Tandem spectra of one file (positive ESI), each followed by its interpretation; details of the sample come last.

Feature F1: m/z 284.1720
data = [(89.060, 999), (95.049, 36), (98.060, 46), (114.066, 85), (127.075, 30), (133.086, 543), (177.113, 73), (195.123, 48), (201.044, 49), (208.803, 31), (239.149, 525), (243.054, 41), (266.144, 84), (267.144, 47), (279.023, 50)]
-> C11H26NO7+; most likely C11H22O7 as [M+NH4]+. No structure assigned. (p = 0.98). Retention time: 124 s.
Ranked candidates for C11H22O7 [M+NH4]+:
- 0.21 O=COCCOCCOCCOCCOCCO (in silico)
- 0.79 not listed
Assigned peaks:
- m/z 89.060 C4H9O2+
- m/z 133.086 C6H13O3+
- m/z 177.113 C8H17O4+
- m/z 195.123 C8H19O5+
- m/z 239.149 C10H23O6+
- m/z 267.144 C11H23O7+

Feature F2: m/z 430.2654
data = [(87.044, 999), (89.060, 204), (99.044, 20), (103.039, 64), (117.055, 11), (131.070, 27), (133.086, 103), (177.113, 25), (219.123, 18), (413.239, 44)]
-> C18H40NO10+; most likely C18H36O10 as [M+NH4]+. No structure assigned. (p = 1.00). Retention time: 173 s.
Ranked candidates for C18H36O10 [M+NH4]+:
- 0.19 CC(=O)OCCOCCOCCOCCOCCOCCOCCOCCO (in silico)
- 0.04 OCCOCCOCCOC=COCCOCCOCCOCCOCCO
- 0.77 not listed
Assigned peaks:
- m/z 87.044 C4H7O2+
- m/z 89.060 C4H9O2+
- m/z 103.039 C4H7O3+
- m/z 133.086 C6H13O3+
- m/z 413.239 C18H37O10+

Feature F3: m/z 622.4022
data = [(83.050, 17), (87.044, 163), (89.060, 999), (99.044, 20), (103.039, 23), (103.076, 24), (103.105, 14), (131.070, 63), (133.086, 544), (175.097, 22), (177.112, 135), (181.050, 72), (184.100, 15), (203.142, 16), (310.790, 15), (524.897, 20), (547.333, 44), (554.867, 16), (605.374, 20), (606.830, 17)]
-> C27H60NO14+; most likely C27H56O14 as [M+NH4]+. No structure assigned. (p = 0.94). Retention time: 184 s.
Ranked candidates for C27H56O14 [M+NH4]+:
- 0.30 COCCOCCOCCOCCOCCOCCOCCOCCOCCOCCOCCOCCOCCO
- 0.04 CC(O)COCCOCCOCCOCCOCCOCCOCCOCCOCCOCCOCCOCCO (in silico)
- 0.66 not listed
Assigned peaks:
- m/z 87.044 C4H7O2+
- m/z 89.060 C4H9O2+
- m/z 131.070 C6H11O3+
- m/z 133.086 C6H13O3+
- m/z 177.112 C8H17O4+
- m/z 181.050 C9H9O4+
- m/z 547.333 C24H51O13+

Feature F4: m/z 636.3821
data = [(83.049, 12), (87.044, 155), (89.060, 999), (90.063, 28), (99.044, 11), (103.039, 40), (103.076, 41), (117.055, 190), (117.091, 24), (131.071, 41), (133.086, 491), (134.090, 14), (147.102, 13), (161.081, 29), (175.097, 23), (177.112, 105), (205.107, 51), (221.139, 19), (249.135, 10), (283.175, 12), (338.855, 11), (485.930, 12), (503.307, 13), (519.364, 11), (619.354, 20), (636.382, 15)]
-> C27H58NO15+; most likely C27H54O15 as [M+NH4]+. No structure assigned. Likely class: Carboxylic acids and derivatives. (p = 0.98). Retention time: 192 s.
Ranked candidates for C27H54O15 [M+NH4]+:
- 0.18 O=C(O)CCOCCOCCOCCOCCOCCOCCOCCOCCOCCOCCOCCOCCO
- 0.13 COC(=O)COCCOCCOCCOCCOCCOCCOCCOCCOCCOCCOCCOCCO
- 0.05 O=COCCOCCOCCOCCOCCOCCOCCOCCOCCOCCOCCOCCOCCO (in silico)
- 0.64 not listed
Assigned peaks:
- m/z 87.044 C4H7O2+
- m/z 89.060 C4H9O2+
- m/z 103.076 C5H11O2+
- m/z 117.055 C5H9O3+
- m/z 131.071 C6H11O3+
- m/z 133.086 C6H13O3+
- m/z 177.112 C8H17O4+
- m/z 205.107 C9H17O5+
- m/z 636.382 precursor

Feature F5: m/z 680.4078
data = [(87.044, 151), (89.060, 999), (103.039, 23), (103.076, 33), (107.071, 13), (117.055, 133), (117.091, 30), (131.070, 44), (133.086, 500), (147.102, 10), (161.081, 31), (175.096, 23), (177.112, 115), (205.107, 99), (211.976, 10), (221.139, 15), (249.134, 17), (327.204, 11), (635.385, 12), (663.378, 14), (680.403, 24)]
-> C29H62NO16+; most likely C29H58O16 as [M+NH4]+. No structure assigned. (p = 0.84). Retention time: 195 s.
Ranked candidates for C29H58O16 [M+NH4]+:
- 0.21 O=C(O)CCOCCOCCOCCOCCOCCOCCOCCOCCOCCOCCOCCOCCOCCO
- 0.11 COC(=O)COCCOCCOCCOCCOCCOCCOCCOCCOCCOCCOCCOCCOCCO
- 0.04 O=COCCOCCOCCOCCOCCOCCOCCOCCOCCOCCOCCOCCOCCOCCO (in silico)
- 0.64 not listed
Assigned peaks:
- m/z 87.044 C4H7O2+
- m/z 89.060 C4H9O2+
- m/z 117.055 C5H9O3+
- m/z 131.070 C6H11O3+
- m/z 133.086 C6H13O3+
- m/z 177.112 C8H17O4+
- m/z 205.107 C9H17O5+
- m/z 680.403 precursor

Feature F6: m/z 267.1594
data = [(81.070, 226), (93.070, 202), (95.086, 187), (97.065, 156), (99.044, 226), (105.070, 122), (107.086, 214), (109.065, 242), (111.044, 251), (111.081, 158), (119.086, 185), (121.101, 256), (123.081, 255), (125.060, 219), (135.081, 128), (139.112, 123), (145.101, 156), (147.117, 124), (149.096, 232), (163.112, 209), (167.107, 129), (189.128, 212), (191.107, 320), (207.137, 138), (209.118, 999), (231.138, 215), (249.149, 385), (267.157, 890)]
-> No confident match or formula. Retention time: 255 s.

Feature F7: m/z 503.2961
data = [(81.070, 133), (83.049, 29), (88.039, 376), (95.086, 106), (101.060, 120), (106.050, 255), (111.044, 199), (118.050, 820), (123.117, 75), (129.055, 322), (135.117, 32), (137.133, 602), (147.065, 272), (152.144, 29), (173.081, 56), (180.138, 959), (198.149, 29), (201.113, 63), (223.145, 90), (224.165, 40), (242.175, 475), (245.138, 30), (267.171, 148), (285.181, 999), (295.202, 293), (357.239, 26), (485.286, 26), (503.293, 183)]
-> C24H43N2O9+; most likely C24H42N2O9 as [M+H]+. No structure assigned. (p = 0.93). Retention time: 255 s.
Assigned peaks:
- m/z 81.070 C6H9+
- m/z 88.039 C3H6NO2+
- m/z 95.086 C7H11+
- m/z 101.060 C5H9O2+
- m/z 106.050 C3H8NO3+
- m/z 111.044 C6H7O2+
- m/z 118.050 C4H8NO3+
- m/z 123.117 C9H15+
- m/z 129.055 C6H9O3+
- m/z 137.133 C10H17+
- m/z 147.065 C6H11O4+
- m/z 173.081 C8H13O4+
- m/z 180.138 C11H18NO+
- m/z 201.113 C10H17O4+
- m/z 223.145 C12H19N2O2+
- m/z 242.175 C13H24NO3+
- m/z 267.171 C14H23N2O3+
- m/z 285.181 C14H25N2O4+
- m/z 295.202 C16H27N2O3+
- m/z 503.293 precursor

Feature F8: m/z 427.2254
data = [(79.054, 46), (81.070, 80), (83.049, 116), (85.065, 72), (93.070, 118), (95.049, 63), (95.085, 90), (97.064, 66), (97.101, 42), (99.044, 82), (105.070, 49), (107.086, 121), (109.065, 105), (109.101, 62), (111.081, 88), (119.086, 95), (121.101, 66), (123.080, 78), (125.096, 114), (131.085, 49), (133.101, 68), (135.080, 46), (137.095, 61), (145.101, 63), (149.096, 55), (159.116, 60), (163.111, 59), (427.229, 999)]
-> No annotation. Retention time: 257 s.

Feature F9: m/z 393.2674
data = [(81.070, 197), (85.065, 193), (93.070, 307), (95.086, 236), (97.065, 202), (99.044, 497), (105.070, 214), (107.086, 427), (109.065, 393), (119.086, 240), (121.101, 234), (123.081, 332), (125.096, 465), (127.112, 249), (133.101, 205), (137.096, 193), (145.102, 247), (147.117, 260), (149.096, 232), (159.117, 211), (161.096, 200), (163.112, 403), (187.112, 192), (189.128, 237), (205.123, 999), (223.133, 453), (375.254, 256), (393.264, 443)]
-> Level 4: C20H41O5S+. Retention time: 288 s.
Assigned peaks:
- m/z 81.070 C6H9+
- m/z 85.065 C5H9O+
- m/z 93.070 C7H9+
- m/z 95.086 C7H11+
- m/z 97.065 C6H9O+
- m/z 99.044 C5H7O2+
- m/z 105.070 C8H9+
- m/z 107.086 C8H11+
- m/z 109.065 C7H9O+
- m/z 119.086 C9H11+
- m/z 121.101 C9H13+
- m/z 123.081 C8H11O+
- m/z 125.096 C8H13O+
- m/z 127.112 C8H15O+
- m/z 133.101 C10H13+
- m/z 137.096 C9H13O+
- m/z 145.102 C11H13+
- m/z 147.117 C11H15+
- m/z 149.096 C10H13O+
- m/z 159.117 C12H15+
- m/z 161.096 C11H13O+
- m/z 163.112 C11H15O+
- m/z 187.112 C13H15O+
- m/z 189.128 C13H17O+
- m/z 205.123 C13H17O2+
- m/z 393.264 precursor

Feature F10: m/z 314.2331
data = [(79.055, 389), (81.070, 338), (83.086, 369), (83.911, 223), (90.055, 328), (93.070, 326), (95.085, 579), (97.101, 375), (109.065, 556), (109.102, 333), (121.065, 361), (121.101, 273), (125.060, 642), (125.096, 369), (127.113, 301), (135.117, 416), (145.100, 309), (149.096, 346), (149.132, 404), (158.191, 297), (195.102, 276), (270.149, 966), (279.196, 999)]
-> Composition C17H32NO4+; not identified further. (p = 0.99). Retention time: 296 s.
Assigned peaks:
- m/z 79.055 C6H7+
- m/z 81.070 C6H9+
- m/z 83.086 C6H11+
- m/z 93.070 C7H9+
- m/z 95.085 C7H11+
- m/z 97.101 C7H13+
- m/z 109.065 C7H9O+
- m/z 109.102 C8H13+
- m/z 121.065 C8H9O+
- m/z 121.101 C9H13+
- m/z 125.060 C7H9O2+
- m/z 125.096 C8H13O+
- m/z 127.113 C8H15O+
- m/z 135.117 C10H15+
- m/z 149.096 C10H13O+
- m/z 149.132 C11H17+
- m/z 158.191 C10H24N+
- m/z 279.196 C17H27O3+

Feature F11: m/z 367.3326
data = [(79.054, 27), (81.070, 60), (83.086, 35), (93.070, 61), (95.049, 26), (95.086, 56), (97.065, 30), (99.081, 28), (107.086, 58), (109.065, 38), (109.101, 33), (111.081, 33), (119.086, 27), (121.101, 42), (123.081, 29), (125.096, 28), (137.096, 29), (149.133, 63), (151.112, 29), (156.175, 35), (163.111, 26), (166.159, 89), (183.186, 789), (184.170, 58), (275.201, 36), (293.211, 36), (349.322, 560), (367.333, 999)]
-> Composition C22H43N2O2+; not identified further. (p = 0.98). Retention time: 303 s.
Assigned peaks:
- m/z 81.070 C6H9+
- m/z 83.086 C6H11+
- m/z 93.070 C7H9+
- m/z 95.086 C7H11+
- m/z 107.086 C8H11+
- m/z 109.065 C7H9O+
- m/z 109.101 C8H13+
- m/z 111.081 C7H11O+
- m/z 121.101 C9H13+
- m/z 149.133 C11H17+
- m/z 156.175 C10H22N+
- m/z 166.159 C11H20N+
- m/z 183.186 C11H23N2+
- m/z 184.170 C11H22NO+
- m/z 349.322 C22H41N2O+
- m/z 367.333 precursor

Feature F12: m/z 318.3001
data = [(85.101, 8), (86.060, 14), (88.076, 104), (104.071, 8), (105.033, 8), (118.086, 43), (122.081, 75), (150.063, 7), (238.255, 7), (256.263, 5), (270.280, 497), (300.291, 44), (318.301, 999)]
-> Composition C18H40NO3+; not identified further. (p = 0.99). Retention time: 326 s.
Ranked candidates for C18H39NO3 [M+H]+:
- 0.27 N,N-bis(2-hydroxyethyl)tetradecan-1-amine oxide, CCCCCCCCCCCCCC[N+]([O-])(CCO)CCO
- 0.73 not listed
Assigned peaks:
- m/z 88.076 C4H10NO+
- m/z 118.086 C5H12NO2+
- m/z 122.081 C4H12NO3+
- m/z 270.280 C17H36NO+
- m/z 300.291 C18H38NO2+
- m/z 318.301 precursor

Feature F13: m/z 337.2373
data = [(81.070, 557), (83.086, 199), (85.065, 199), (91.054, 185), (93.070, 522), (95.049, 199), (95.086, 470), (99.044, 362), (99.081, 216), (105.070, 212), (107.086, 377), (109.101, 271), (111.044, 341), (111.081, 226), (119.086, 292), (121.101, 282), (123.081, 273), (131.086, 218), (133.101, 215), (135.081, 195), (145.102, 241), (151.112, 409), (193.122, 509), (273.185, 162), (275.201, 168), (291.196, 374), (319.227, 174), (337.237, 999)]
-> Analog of 5-(1,2,4a,5-tetramethyl-7-oxo-3,4,8,8a-tetrahydro-2H-naphthalen-1-yl)-3-methylpentanoic acid (CC1=CC(=O)CC2C1(C)CCC(C)C2(C)CCC(C)CC(=O)O); mass difference +15.9949, +O. That gives C20H32O4 ([M+H]+). The link is tentative. Retention time: 340 s.
Assigned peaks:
- m/z 81.070 C6H9+
- m/z 83.086 C6H11+
- m/z 85.065 C5H9O+
- m/z 91.054 C7H7+
- m/z 93.070 C7H9+
- m/z 95.049 C6H7O+
- m/z 95.086 C7H11+
- m/z 99.044 C5H7O2+
- m/z 99.081 C6H11O+
- m/z 105.070 C8H9+
- m/z 107.086 C8H11+
- m/z 109.101 C8H13+
- m/z 111.044 C6H7O2+
- m/z 111.081 C7H11O+
- m/z 119.086 C9H11+
- m/z 121.101 C9H13+
- m/z 123.081 C8H11O+
- m/z 131.086 C10H11+
- m/z 133.101 C10H13+
- m/z 135.081 C9H11O+
- m/z 145.102 C11H13+
- m/z 151.112 C10H15O+
- m/z 193.122 C12H17O2+
- m/z 337.237 precursor

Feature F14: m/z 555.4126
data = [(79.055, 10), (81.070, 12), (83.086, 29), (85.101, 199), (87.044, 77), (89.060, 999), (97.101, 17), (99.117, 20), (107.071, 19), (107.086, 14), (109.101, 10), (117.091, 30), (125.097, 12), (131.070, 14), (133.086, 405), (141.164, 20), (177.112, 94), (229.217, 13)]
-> Composition C28H59O10+; not identified further. Likely class: Organooxygen compounds. (p = 1.00). Retention time: 352 s.
Assigned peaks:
- m/z 85.101 C6H13+
- m/z 87.044 C4H7O2+
- m/z 89.060 C4H9O2+
- m/z 133.086 C6H13O3+
- m/z 177.112 C8H17O4+

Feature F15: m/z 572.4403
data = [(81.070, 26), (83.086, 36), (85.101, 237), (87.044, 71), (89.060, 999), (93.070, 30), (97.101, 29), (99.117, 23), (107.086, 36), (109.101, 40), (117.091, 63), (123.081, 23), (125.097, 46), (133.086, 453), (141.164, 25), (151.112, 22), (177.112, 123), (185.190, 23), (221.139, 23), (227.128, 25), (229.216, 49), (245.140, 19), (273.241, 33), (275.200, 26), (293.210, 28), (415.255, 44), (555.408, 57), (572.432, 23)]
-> C28H62NO10+; most likely C28H58O10 as [M+NH4]+. No structure assigned. Likely class: Organooxygen compounds. (p = 0.97). Retention time: 354 s.
Ranked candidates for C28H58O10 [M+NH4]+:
- 0.46 CCCCCCCCCCOCCOCCOCCOCCOCCOCCOCCOCCOCCO
- 0.05 CC(C)CCCCCCCOCCOCCOCCOCCOCCOCCOCCOCCOCCO
- 0.49 not listed
Assigned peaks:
- m/z 85.101 C6H13+
- m/z 87.044 C4H7O2+
- m/z 89.060 C4H9O2+
- m/z 109.101 C8H13+
- m/z 117.091 C6H13O2+
- m/z 125.097 C8H13O+
- m/z 133.086 C6H13O3+
- m/z 177.112 C8H17O4+
- m/z 229.216 C14H29O2+
- m/z 415.255 C18H39O10+
- m/z 572.432 precursor

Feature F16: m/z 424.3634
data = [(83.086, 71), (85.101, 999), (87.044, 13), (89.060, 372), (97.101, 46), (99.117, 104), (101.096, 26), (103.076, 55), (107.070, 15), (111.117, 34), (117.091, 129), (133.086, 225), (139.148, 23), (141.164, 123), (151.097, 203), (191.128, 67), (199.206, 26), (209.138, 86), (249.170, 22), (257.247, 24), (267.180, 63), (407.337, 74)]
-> C22H50NO6+; most likely C22H46O6 as [M+NH4]+. No structure assigned. Likely class: Organooxygen compounds. (p = 0.98). Retention time: 393 s.
Ranked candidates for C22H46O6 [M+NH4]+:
- 0.17 CCCCCCCCCCOCC(C)OCC(C)OCCOCCOCCO (in silico)
- 0.83 not listed
Assigned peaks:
- m/z 83.086 C6H11+
- m/z 85.101 C6H13+
- m/z 97.101 C7H13+
- m/z 99.117 C7H15+
- m/z 103.076 C5H11O2+
- m/z 117.091 C6H13O2+
- m/z 141.164 C10H21+
- m/z 151.097 C6H15O4+
- m/z 191.128 C9H19O4+
- m/z 209.138 C9H21O5+
- m/z 267.180 C12H27O6+
- m/z 407.337 C22H47O6+

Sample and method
Species named by the depositors: Homo sapiens
Instrument: Q Exactive
Extract: ethanol
Setting: house
Material: surface swab
Dataset: Homechem LCMS data
